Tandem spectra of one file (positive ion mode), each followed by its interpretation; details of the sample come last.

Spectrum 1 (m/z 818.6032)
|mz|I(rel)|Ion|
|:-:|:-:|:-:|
|86.0965|2||
|184.0734|100|C5H15NO4P+|
ID: Lipid: PC O-40:7 (C48H84NO7P, [M+H]+). Sum composition; the individual chains are not resolved.

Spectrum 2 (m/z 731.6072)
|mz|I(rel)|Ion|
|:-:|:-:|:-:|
|184.0734|100|C5H15NO4P+|
ID: The ion is C41H84N2O6P+. Likely class: Sphingolipids. (p = 1.00).

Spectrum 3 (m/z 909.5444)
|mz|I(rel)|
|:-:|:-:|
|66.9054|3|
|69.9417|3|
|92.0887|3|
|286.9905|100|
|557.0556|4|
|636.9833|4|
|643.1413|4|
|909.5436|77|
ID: Unassigned.

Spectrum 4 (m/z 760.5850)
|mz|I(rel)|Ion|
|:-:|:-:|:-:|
|86.0964|2||
|184.0734|100|C5H15NO4P+|
|760.5872|3|precursor|
ID: C42H83NO8P+; most likely C42H82NO8P as [M+H]+. No structure assigned. Likely class: Glycerophospholipids. (p = 0.92).

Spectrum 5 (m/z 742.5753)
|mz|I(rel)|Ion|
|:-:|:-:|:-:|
|184.0735|100|C5H15NO4P+|
|601.5193|19|C39H69O4+|
|742.5746|3|precursor|
ID: Level 3: PC O-34:3 | C42H80NO7P | [M+H]+. Sum composition; the individual chains are not resolved.

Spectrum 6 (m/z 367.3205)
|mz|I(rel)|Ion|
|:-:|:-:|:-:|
|69.0698|9|C5H9+|
|81.0701|6|C6H9+|
|83.0856|22|C6H11+|
|92.0655|5||
|95.0862|10|C7H11+|
|97.1014|25|C7H13+|
|135.1166|8|C10H15+|
|367.3214|100|precursor|
ID: Ion formula probably C23H43O3+. (p = 0.60).

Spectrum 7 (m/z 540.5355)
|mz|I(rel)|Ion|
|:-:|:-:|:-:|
|133.0853|3||
|256.2646|22|C16H34NO+|
|283.2640|3|C18H35O2+|
|284.2959|10|C18H38NO+|
|311.2950|13|C20H39O2+|
|321.7408|2||
|498.5555|2||
|522.5175|2||
|540.5352|100|precursor|
ID: The ion is C34H70NO3+. (p = 0.99).

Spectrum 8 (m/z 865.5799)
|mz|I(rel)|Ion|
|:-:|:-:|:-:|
|81.0700|3||
|83.0857|5|C6H11+|
|95.0856|14|C7H11+|
|97.1014|3||
|109.1014|5|C8H13+|
|128.1508|3||
|265.2539|3||
|377.2162|3||
|424.9875|3||
|542.1311|4||
|563.7133|4||
|605.5502|100|C39H73O4+|
|625.3970|4||
|632.1030|4||
ID: Lipid PI 36:1 (C45H85O13P, [M+H]+); chains and positions are not fixed. (p = 0.96).

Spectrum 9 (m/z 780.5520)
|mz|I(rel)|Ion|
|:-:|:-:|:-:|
|83.0580|7||
|86.0965|13|C5H12N+|
|146.9821|43|C2H5NaO4P+|
|154.0951|7||
|184.0733|100||
|223.1883|7||
|597.4879|96||
|721.4761|40|C39H71NaO8P+|
|780.5549|33|precursor|
ID: The ion is C42H80NNaO8P+. Likely class: Glycerophospholipids. (p = 0.99).

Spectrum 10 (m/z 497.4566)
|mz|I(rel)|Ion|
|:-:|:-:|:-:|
|57.0703|70|C4H9+|
|71.0856|100|C5H11+|
|85.1013|61|C6H13+|
|99.1168|19|C7H15+|
|101.0597|11|C5H9O2+|
|111.0442|50|C6H7O2+|
|129.0547|93|C6H9O3+|
|147.0648|13|C6H11O4+|
|166.8217|9||
|262.8786|11||
|443.3077|12||
|492.5449|11||
ID: The ion is C31H61O4+. Likely class: Fatty Acyls. (p = 0.99).

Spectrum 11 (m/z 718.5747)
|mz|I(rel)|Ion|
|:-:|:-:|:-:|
|184.0734|100|C5H15NO4P+|
|718.5746|3|precursor|
ID: C40H81NO7P+; most likely C40H80NO7P as [M+H]+. No structure assigned. Likely class: Glycerophospholipids. (p = 0.98).

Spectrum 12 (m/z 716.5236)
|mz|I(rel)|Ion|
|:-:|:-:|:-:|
|86.0965|2||
|184.0735|100|C5H15NO4P+|
|313.2749|5|C19H37O3+|
|575.5038|35|C37H67O4+|
ID: The ion is C39H75NO8P+. (p = 0.99).

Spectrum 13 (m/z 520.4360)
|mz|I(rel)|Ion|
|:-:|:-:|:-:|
|57.0703|13|C4H9+|
|67.8859|2||
|71.0858|5|C5H11+|
|85.1012|3||
|102.1275|3||
|105.9049|2||
|137.8670|3||
|149.0601|5|C9H9O2+|
|169.1030|2||
|177.0547|100|C10H9O3+|
|195.0650|4|C10H11O4+|
|233.1173|13|C14H17O3+|
|499.2449|3||
ID: C32H58NO4+; most likely C32H54O4 as [M+NH4]+. No structure assigned. (p = 0.98).

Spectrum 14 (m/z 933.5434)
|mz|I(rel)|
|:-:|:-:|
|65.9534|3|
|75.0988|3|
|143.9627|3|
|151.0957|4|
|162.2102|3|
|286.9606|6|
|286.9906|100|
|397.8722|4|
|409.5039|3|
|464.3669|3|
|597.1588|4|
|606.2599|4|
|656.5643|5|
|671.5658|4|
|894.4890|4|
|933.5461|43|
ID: No confident match or formula.

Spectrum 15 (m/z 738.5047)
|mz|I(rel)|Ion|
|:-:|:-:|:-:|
|53.0115|6||
|59.0822|7||
|92.8802|8||
|120.9663|9||
|164.0085|100|C2H8NNaO4P+|
|184.0737|36||
|309.7834|9||
|575.5012|20|C35H68NaO4+|
|597.4866|89||
|615.1918|9||
|695.4598|32||
|738.4985|12|precursor|
ID: The ion is C39H74NNaO8P+. (p = 0.95).

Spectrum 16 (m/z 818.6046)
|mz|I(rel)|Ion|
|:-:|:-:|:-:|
|184.0734|100|C5H15NO4P+|
|677.5567|2||
ID: ether phosphatidylcholine; PC O-40:7; C48H84NO7P; [M+H]+. Sum composition; the individual chains are not resolved.

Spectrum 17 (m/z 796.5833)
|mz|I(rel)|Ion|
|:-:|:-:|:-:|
|86.0964|2||
|184.0735|100|C5H15NO4P+|
|185.0771|6||
ID: The ion is C45H83NO8P+. Likely class: Glycerophospholipids. (p = 1.00).

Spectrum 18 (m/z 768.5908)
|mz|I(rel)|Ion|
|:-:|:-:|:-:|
|86.0964|2||
|184.0735|100|C5H15NO4P+|
|185.0769|3||
|585.4847|2||
|627.5263|8||
|768.5910|3|precursor|
ID: Lipid: PC O-36:4 (C44H82NO7P, [M+H]+). Only the total of carbons and double bonds is known.

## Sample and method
Source: Homo sapiens
Instrument: Thermo Q Exactive Orbitrap
Strain: LNCaP AI
Material: LNCaP AI cells
Method: positive polarity, reversed-phase C18
Extract: butanol-methanol (1:1)
Sample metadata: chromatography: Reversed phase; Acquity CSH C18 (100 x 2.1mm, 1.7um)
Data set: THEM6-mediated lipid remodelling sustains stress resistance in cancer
